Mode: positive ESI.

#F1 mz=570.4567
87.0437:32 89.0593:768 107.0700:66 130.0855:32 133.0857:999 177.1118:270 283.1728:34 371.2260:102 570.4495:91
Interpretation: C29H64NO9+; most likely C29H60O9 as [M+NH4]+. No structure assigned. Class: Organooxygen compounds. Confidence 0.94. Retention 10.3 min.
Peak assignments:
371.2260 C16H35O9+
177.1118 C8H17O4+
133.0857 C6H13O3+
107.0700 C4H11O3+
89.0593 C4H9O2+
Structure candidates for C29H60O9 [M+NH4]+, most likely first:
CCCCCCCCCCCC(C)OCCOCCOCCOCCOCCOCCOCCOCCO: 0.26
CCCCCCCCCCCCCOCCOCCOCCOCCOCCOCCOCCOCCO: 0.14
CCCCCCCCCCC(CC)OCCOCCOCCOCCOCCOCCOCCOCCO (in silico): 0.04
CCCCCCC(CCCCCC)OCCOCCOCCOCCOCCOCCOCCOCCO (in silico): 0.03
not listed: 0.53

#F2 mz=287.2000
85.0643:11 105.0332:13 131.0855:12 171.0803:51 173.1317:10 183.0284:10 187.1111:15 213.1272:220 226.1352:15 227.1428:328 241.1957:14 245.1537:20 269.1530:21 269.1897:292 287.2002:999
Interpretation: C19H27O2+; most likely C19H26O2 as [M+H]+. No structure assigned. Confidence 0.92. Retention 8.8 min.
Peak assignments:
287.2002 C19H27O2+ (precursor)
269.1897 C19H25O+ loss of H2O
245.1537 C16H21O2+ loss of C3H6
241.1957 C18H25+ loss of CH2O2
227.1428 C16H19O+ loss of C3H8O
213.1272 C15H17O+ loss of C4H10O
187.1111 C13H15O+
171.0803 C12H11O+
105.0332 C7H5O+
Structure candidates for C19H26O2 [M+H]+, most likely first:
19-Nor-4-hydroxyabieta-8,11,13-trien-7-one, CC(C)c1ccc2c(c1)C(=O)CC1C(C)(O)CCCC21C: 0.40
1,12-dihydroxy-20-norabieta-5(10),8,11,13-tetraene, CC(C)c1cc2c(cc1O)C1=C(CC2)C(C)(C)CCC1O: 0.10
COc1cc2c(cc1C(C)C)C=C1C(C)(O)CCCC12C: 0.06
not listed: 0.44

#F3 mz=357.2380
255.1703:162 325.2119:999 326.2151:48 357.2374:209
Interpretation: Ion formula C18H33N2O5+; adduct and structure open. Confidence 0.97. Retention 8.8 min.
Peak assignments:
357.2374 C18H33N2O5+ (precursor)
325.2119 C17H29N2O4+ loss of CH4O
255.1703 C13H23N2O3+

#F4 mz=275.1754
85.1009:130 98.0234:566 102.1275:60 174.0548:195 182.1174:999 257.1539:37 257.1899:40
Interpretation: C16H23N2O2+; most likely C16H22N2O2 as [M+H]+. No structure assigned. Confidence 0.97. Retention 8.5 min.
Peak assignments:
182.1174 C10H16NO2+ loss of C6H7N
174.0548 C10H8NO2+
102.1275 C6H16N+
98.0234 C4H4NO2+
85.1009 C6H13+

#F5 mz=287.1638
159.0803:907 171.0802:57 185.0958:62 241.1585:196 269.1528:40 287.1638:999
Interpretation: Ion formula C18H23O3+; adduct and structure open. Confidence 1.00. Retention 8.4 min.
Peak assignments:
287.1638 C18H23O3+ (precursor)
269.1528 C18H21O2+ loss of H2O
241.1585 C17H21O+ loss of CH2O2
185.0958 C13H13O+
171.0802 C12H11O+
159.0803 C11H11O+

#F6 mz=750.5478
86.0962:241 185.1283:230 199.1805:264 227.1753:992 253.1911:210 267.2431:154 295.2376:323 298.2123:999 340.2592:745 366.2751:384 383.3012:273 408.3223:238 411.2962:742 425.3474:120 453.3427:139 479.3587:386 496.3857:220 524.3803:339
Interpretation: C39H72N7O7+; most likely C39H71N7O7 as [M+H]+. No structure assigned. Class: Carboxylic acids and derivatives. Confidence 0.98. Retention 9.4 min.
Peak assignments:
524.3803 C27H50N5O5+
496.3857 C26H50N5O4+
479.3587 C26H47N4O4+
453.3427 C24H45N4O4+
425.3474 C23H45N4O3+
411.2962 C21H39N4O4+
408.3223 C23H42N3O3+
383.3012 C20H39N4O3+
366.2751 C20H36N3O3+
340.2592 C18H34N3O3+
298.2123 C15H28N3O3+
295.2376 C17H31N2O2+
267.2431 C16H31N2O+
253.1911 C14H25N2O2+
227.1753 C12H23N2O2+
199.1805 C11H23N2O+
185.1283 C9H17N2O2+
86.0962 C5H12N+
Structure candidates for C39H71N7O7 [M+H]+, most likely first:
CC(C)CC1NC(=O)C(C)NC(=O)C(CC(C)C)NC(=O)C(CC(C)C)NC(=O)C(CC(C)C)NC(=O)C(CC(C)C)NC(=O)C(CC(C)C)NC1=O (in silico): 0.13
not listed: 0.87

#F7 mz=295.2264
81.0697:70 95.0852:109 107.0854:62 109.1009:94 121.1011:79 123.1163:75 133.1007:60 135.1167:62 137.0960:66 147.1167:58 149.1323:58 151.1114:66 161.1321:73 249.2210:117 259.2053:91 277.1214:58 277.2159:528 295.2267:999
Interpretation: C18H31O3+; most likely C18H30O3 as [M+H]+. No structure assigned. Confidence 0.85. Retention 9.0 min.
Peak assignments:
295.2267 C18H31O3+ (precursor)
277.2159 C18H29O2+ loss of H2O
259.2053 C18H27O+ loss of 2 H2O
249.2210 C17H29O+ loss of CH2O2
161.1321 C12H17+
151.1114 C10H15O+
149.1323 C11H17+
147.1167 C11H15+
137.0960 C9H13O+
135.1167 C10H15+
133.1007 C10H13+
123.1163 C9H15+
121.1011 C9H13+
109.1009 C8H13+
107.0854 C8H11+
95.0852 C7H11+
81.0697 C6H9+
Structure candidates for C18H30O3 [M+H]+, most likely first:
13-(3-oxocyclopenten-1-yl)tridecanoic acid, O=C(O)CCCCCCCCCCCCC1=CC(=O)CC1: 0.08
CCCCCC1=C(CCCCCCCC(=O)O)CCC1=O (in silico): 0.04
8-((1R,5S)-2-oxo-5-pentylcyclopent-3-en-1-yl)octanoic acid, CCCCCC1C=CC(=O)C1CCCCCCCC(=O)O: 0.04
not listed: 0.84

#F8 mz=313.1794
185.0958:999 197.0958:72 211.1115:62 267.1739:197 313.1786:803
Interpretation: Ion formula C20H25O3+; adduct and structure open. Class: Prenol lipids. Confidence 1.00. Retention 9.0 min.
Peak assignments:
313.1786 C20H25O3+ (precursor)
267.1739 C19H23O+ loss of CH2O2
211.1115 C15H15O+
197.0958 C14H13O+
185.0958 C13H13O+

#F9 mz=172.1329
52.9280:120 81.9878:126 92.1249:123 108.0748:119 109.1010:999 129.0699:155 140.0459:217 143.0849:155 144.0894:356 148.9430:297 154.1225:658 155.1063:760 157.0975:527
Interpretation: Ion formula C9H18NO2+; adduct and structure open. May be an in-source fragment. Confidence 0.92. Retention 10.0 min.
Peak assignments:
155.1063 C9H15O2+ loss of NH3
154.1225 C9H16NO+ loss of H2O
109.1010 C8H13+ loss of CH5NO2

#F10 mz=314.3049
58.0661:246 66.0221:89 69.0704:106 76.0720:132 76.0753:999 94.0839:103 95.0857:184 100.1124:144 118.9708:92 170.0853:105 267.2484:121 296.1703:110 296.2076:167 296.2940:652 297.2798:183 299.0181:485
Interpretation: C19H40NO2+; most likely C19H39NO2 as [M+H]+. No structure assigned. Confidence 0.96. Retention 10.4 min.
Peak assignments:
296.2940 C19H38NO+ loss of H2O
100.1124 C6H14N+
95.0857 C7H11+
76.0753 C3H10NO+
69.0704 C5H9+

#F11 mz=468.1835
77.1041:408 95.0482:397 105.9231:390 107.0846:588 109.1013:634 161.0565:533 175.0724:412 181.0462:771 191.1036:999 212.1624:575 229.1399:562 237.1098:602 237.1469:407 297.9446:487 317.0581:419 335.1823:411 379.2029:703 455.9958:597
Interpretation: Unknown. Retention 9.1 min.

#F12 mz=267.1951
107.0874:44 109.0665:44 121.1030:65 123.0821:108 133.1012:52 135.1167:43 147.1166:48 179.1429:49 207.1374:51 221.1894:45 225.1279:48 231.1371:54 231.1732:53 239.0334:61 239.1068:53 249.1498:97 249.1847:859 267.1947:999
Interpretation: C16H27O3+; most likely C16H26O3 as [M+H]+. No structure assigned. Confidence 0.93. Retention 8.0 min.
Peak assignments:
267.1947 C16H27O3+ (precursor)
249.1847 C16H25O2+ loss of H2O
231.1732 C16H23O+ loss of 2 H2O
221.1894 C15H25O+ loss of CH2O2
207.1374 C13H19O2+ loss of C3H8O
179.1429 C12H19O+ loss of C4H8O2
147.1166 C11H15+
135.1167 C10H15+
133.1012 C10H13+
Structure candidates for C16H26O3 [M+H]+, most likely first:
9-(5-propylfuran-2-yl)nonanoic acid, CCCc1ccc(CCCCCCCCC(=O)O)o1: 0.08
3,4-Dimethyl-5-propyl-2-furanheptanoic acid, CCCc1oc(CCCCCCC(=O)O)c(C)c1C: 0.05
not listed: 0.87

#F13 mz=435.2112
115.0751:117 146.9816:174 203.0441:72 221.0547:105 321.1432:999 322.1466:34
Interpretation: C18H37NaO8P+; most likely C18H37O8P as [M+Na]+. No structure assigned. Class: Organic phosphoric acids and derivatives. Confidence 0.98. Retention 9.2 min.
Peak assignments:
321.1432 C12H27NaO6P+
221.0547 C6H15NaO5P+
203.0441 C6H13NaO4P+
146.9816 C2H5NaO4P+
115.0751 C6H11O2+
Structure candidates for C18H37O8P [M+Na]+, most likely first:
bis(2-butoxyethyl) 2-(4-oxobutoxy)ethyl phosphate, CCCCOCCOP(=O)(OCCOCCCC)OCCOCCCC=O: 0.11
CCCCOCCOP(=O)(OCCOCCCC)OCCOC(=O)CCC (in silico): 0.08
CCCCOCCOP(=O)(OCCOCCCC)OCCOC(=O)C(C)C (in silico): 0.03
not listed: 0.78

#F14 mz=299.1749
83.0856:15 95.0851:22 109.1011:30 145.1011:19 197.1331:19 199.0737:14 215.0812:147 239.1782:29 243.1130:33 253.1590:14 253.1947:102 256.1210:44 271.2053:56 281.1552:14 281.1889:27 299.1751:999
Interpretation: Ion formula C18H23N2O2+; adduct and structure open. Confidence 0.93. Retention 9.2 min.
Peak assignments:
299.1751 C18H23N2O2+ (precursor)
256.1210 C15H16N2O2+•
243.1130 C14H15N2O2+ loss of C4H8
215.0812 C12H11N2O2+ loss of C6H12
197.1331 C15H17+
145.1011 C11H13+
109.1011 C8H13+
95.0851 C7H11+
83.0856 C6H11+

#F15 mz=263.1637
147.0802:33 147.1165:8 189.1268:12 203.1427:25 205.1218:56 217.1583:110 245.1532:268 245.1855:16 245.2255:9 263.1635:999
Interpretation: Ion formula C16H23O3+; adduct and structure open. Confidence 1.00. Retention 9.0 min.
Peak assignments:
263.1635 C16H23O3+ (precursor)
245.1532 C16H21O2+ loss of H2O
217.1583 C15H21O+ loss of CH2O2
205.1218 C13H17O2+ loss of C3H6O
203.1427 C14H19O+ loss of C2H4O2
189.1268 C13H17O+ loss of C3H6O2
147.0802 C10H11O+

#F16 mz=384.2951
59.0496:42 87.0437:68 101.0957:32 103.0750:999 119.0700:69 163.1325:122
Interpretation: C18H42NO7+; most likely C18H38O7 as [M+NH4]+. No structure assigned. Confidence 0.94. Retention 9.0 min.
Peak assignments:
163.1325 C8H19O3+
119.0700 C5H11O3+
103.0750 C5H11O2+
87.0437 C4H7O2+
59.0496 C3H7O+
Structure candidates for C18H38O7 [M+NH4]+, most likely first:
CCCCOCCOCCOCOCOCCOCCOCCCC (in silico): 0.21
not listed: 0.79

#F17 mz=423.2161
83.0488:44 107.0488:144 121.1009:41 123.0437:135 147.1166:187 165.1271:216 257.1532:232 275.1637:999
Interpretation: Ion formula probably C26H31O5+. Confidence 0.63. Retention 8.3 min.
Peak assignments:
275.1637 C17H23O3+
257.1532 C17H21O2+
165.1271 C11H17O+
147.1166 C11H15+
123.0437 C7H7O2+
121.1009 C9H13+
107.0488 C7H7O+
83.0488 C5H7O+

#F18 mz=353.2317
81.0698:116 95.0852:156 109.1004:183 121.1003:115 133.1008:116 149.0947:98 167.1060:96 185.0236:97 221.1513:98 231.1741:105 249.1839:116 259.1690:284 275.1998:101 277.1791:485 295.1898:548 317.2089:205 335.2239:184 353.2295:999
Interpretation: No annotation. Retention 8.8 min.

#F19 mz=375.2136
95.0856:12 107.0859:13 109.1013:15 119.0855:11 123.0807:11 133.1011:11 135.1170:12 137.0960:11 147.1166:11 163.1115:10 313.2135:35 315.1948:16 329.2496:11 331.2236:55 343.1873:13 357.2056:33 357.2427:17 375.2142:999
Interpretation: C20H32NaO5+; most likely C20H32O5 as [M+Na]+. No structure assigned. Confidence 0.98. Retention 8.8 min.
Peak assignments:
375.2142 C20H32NaO5+ (precursor)
343.1873 C19H28NaO4+ loss of CH4O
331.2236 C19H32NaO3+ loss of CO2
315.1948 C20H27O3+ loss of H5NaO2
313.2135 C19H30NaO2+ loss of CH2O3
163.1115 C11H15O+
147.1166 C11H15+
137.0960 C9H13O+
135.1170 C10H15+
133.1011 C10H13+
123.0807 C8H11O+
119.0855 C9H11+
109.1013 C8H13+
107.0859 C8H11+
95.0856 C7H11+

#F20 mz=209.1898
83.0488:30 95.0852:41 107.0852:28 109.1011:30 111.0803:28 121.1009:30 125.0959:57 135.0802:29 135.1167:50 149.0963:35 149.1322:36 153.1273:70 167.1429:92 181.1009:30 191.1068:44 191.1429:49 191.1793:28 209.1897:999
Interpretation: Ion formula C14H25O+; adduct and structure open. Confidence 1.00. Retention 9.5 min.
Peak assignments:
209.1897 C14H25O+ (precursor)
191.1793 C14H23+ loss of H2O
167.1429 C11H19O+ loss of C3H6
153.1273 C10H17O+ loss of C4H8
149.1322 C11H17+ loss of C3H8O
135.1167 C10H15+ loss of C4H10O
125.0959 C8H13O+ loss of C6H12
121.1009 C9H13+ loss of C5H12O
111.0803 C7H11O+ loss of C7H14
109.1011 C8H13+
107.0852 C8H11+
95.0852 C7H11+
83.0488 C5H7O+

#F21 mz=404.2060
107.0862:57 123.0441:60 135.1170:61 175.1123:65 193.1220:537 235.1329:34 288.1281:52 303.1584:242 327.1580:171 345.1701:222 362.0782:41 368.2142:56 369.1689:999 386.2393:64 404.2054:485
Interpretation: C22H30NO6+; most likely C22H26O6 as [M+NH4]+. No structure assigned. Confidence 0.96. Retention 8.6 min.
Peak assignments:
404.2054 C22H30NO6+ (precursor)
369.1689 C22H25O5+ loss of H2O + NH3
345.1701 C20H25O5+ loss of C2H5NO
327.1580 C20H23O4+ loss of C2H7NO2
303.1584 C18H23O4+
193.1220 C12H17O2+
175.1123 C12H15O+
135.1170 C10H15+
123.0441 C7H7O2+
107.0862 C8H11+
Structure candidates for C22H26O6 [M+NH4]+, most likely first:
CC(=O)Oc1ccc(CC(C)C(C)Cc2ccc(OC(C)=O)c(O)c2)cc1O (in silico): 0.08
CC(=O)Oc1cc(CC(C)C(C)Cc2ccc(O)c(OC(C)=O)c2)ccc1O (in silico): 0.04
not listed: 0.88

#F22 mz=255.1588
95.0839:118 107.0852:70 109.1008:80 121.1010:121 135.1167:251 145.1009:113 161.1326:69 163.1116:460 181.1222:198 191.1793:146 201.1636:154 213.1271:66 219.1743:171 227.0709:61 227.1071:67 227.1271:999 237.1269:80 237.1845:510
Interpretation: C14H23O4+; most likely C14H22O4 as [M+H]+. No structure assigned. Confidence 0.91. Retention 8.2 min.
Peak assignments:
227.1271 C12H19O4+ loss of C2H4
181.1222 C11H17O2+ loss of C3H6O2
163.1116 C11H15O+ loss of C3H8O3
161.1326 C12H17+ loss of C2H6O4
145.1009 C11H13+
135.1167 C10H15+
121.1010 C9H13+
109.1008 C8H13+
107.0852 C8H11+

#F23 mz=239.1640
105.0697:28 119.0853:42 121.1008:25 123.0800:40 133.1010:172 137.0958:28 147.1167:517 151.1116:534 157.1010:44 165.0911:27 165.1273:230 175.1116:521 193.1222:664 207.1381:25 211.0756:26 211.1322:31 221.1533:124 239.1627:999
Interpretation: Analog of Methyl jasmonate (CCC=CCC1C(=O)CCC1CC(=O)OC); mass difference +14.0157, +CH2. 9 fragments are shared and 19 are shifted. That gives C14H22O3 ([M+H]+). Likely change: one more CH2 (methylated form or homolog). The link is tentative. Retention 8.3 min.
Peak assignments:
239.1627 C14H23O3+ (precursor)
221.1533 C14H21O2+ loss of H2O
207.1381 C13H19O2+ loss of CH4O
193.1222 C12H17O2+ loss of C2H6O
175.1116 C12H15O+ loss of C2H8O2
165.1273 C11H17O+ loss of C3H6O2
165.0911 C10H13O2+ loss of C4H10O
151.1116 C10H15O+ loss of C4H8O2
147.1167 C11H15+ loss of C3H8O3
137.0958 C9H13O+
133.1010 C10H13+
123.0800 C8H11O+
121.1008 C9H13+
119.0853 C9H11+
105.0697 C8H9+

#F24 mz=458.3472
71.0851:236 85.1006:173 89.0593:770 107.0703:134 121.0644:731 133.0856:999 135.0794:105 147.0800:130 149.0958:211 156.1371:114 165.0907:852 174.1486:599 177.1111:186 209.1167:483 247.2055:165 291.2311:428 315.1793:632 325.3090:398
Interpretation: Ion formula C25H48NO6+; adduct and structure open. Confidence 1.00. Retention 10.0 min.
Peak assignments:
325.3090 C21H41O2+
315.1793 C16H27O6+
247.2055 C17H27O+
209.1167 C12H17O3+
174.1486 C9H20NO2+
165.0907 C10H13O2+
156.1371 C9H18NO+
149.0958 C10H13O+
147.0800 C10H11O+
135.0794 C9H11O+
121.0644 C8H9O+
107.0703 C4H11O3+
85.1006 C6H13+
71.0851 C5H11+

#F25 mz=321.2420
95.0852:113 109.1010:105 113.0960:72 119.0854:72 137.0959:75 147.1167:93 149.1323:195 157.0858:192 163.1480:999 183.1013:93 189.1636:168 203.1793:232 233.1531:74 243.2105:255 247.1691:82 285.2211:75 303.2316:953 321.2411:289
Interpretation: C20H33O3+; most likely C20H32O3 as [M+H]+. No structure assigned. Confidence 0.93. Retention 10.0 min.
Peak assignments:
321.2411 C20H33O3+ (precursor)
303.2316 C20H31O2+ loss of H2O
285.2211 C20H29O+ loss of 2 H2O
247.1691 C16H23O2+ loss of C4H10O
243.2105 C18H27+ loss of C2H6O3
233.1531 C15H21O2+ loss of C5H12O
203.1793 C15H23+
189.1636 C14H21+
183.1013 C10H15O3+
163.1480 C12H19+
157.0858 C8H13O3+
149.1323 C11H17+
147.1167 C11H15+
137.0959 C9H13O+
119.0854 C9H11+
113.0960 C7H13O+
109.1010 C8H13+
95.0852 C7H11+
Structure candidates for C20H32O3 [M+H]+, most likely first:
Grindelic acid, CC1=CCC2C(C)(C)CCCC2(C)C12CCC(C)(CC(=O)O)O2: 0.39
not listed: 0.61

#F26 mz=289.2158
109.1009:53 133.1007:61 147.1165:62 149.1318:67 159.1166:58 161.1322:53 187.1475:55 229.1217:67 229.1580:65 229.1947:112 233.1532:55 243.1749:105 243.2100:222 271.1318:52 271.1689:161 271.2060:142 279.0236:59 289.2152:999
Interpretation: Ion formula C19H29O2+; adduct and structure open. Confidence 1.00. Retention 8.2 min.
Peak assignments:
289.2152 C19H29O2+ (precursor)
271.2060 C19H27O+ loss of H2O
243.2100 C18H27+ loss of CH2O2
243.1749 C17H23O+ loss of C2H6O
233.1532 C15H21O2+ loss of C4H8
229.1947 C17H25+ loss of C2H4O2
229.1580 C16H21O+ loss of C3H8O
187.1475 C14H19+
161.1322 C12H17+
159.1166 C12H15+
149.1318 C11H17+
147.1165 C11H15+
133.1007 C10H13+
109.1009 C8H13+

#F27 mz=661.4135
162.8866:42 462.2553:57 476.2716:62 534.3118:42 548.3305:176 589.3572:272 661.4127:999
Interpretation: C33H58N4NaO8+; most likely C33H58N4O8 as [M+Na]+. No structure assigned. Confidence 0.90. Retention 10.3 min.
Peak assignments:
661.4127 C33H58N4NaO8+ (precursor)
548.3305 C27H47N3NaO7+
476.2716 C23H39N3NaO6+
Structure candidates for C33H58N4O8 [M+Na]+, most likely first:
CC(C)CC1NC(=O)C(C(C)C)NC(=O)CC(C)COC(=O)C(CC(C)C)N(C)C(=O)C(C(C)C)NC(=O)C(C(C)C)OC1=O: 0.14
Sporidesmolide-I, CC(C)CC1N=C(O)C(C(C)C)N=C(O)C(C(C)C)OC(=O)C(CC(C)C)N(C)C(=O)C(C(C)C)N=C(O)C(C(C)C)OC1=O: 0.05
not listed: 0.81

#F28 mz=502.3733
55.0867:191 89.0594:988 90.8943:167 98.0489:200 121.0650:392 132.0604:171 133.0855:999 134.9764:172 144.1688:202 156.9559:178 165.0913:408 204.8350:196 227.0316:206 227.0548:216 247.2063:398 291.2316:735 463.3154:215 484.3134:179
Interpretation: Ion formula C27H52NO7+; adduct and structure open. Confidence 0.96. Retention 9.9 min.
Peak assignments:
247.2063 C17H27O+
227.0548 C10H11O6+
165.0913 C10H13O2+
121.0650 C8H9O+

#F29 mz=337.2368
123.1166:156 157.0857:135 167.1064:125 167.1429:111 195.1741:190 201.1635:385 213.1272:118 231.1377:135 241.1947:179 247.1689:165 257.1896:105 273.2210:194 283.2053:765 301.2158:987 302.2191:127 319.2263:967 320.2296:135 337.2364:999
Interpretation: Ion formula C20H33O4+; adduct and structure open. Confidence 1.00. Retention 9.4 min.
Peak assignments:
337.2364 C20H33O4+ (precursor)
319.2263 C20H31O3+ loss of H2O
301.2158 C20H29O2+ loss of 2 H2O
283.2053 C20H27O+ loss of 3 H2O
273.2210 C19H29O+ loss of CH2O2 + H2O
257.1896 C18H25O+ loss of C2H8O3
247.1689 C16H23O2+ loss of C4H10O2
241.1947 C18H25+ loss of C2H8O4
201.1635 C15H21+
195.1741 C13H23O+
167.1429 C11H19O+
167.1064 C10H15O2+
157.0857 C8H13O3+
123.1166 C9H15+

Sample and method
Source given for the study: environmental samples
Instrument: LTQ Orbitrap Elite
Setting: coastal air
Method: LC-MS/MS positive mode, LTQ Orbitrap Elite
Latitude and longitude as deposited: 32.87 N, 117.25 W
Material: aerosol
Title: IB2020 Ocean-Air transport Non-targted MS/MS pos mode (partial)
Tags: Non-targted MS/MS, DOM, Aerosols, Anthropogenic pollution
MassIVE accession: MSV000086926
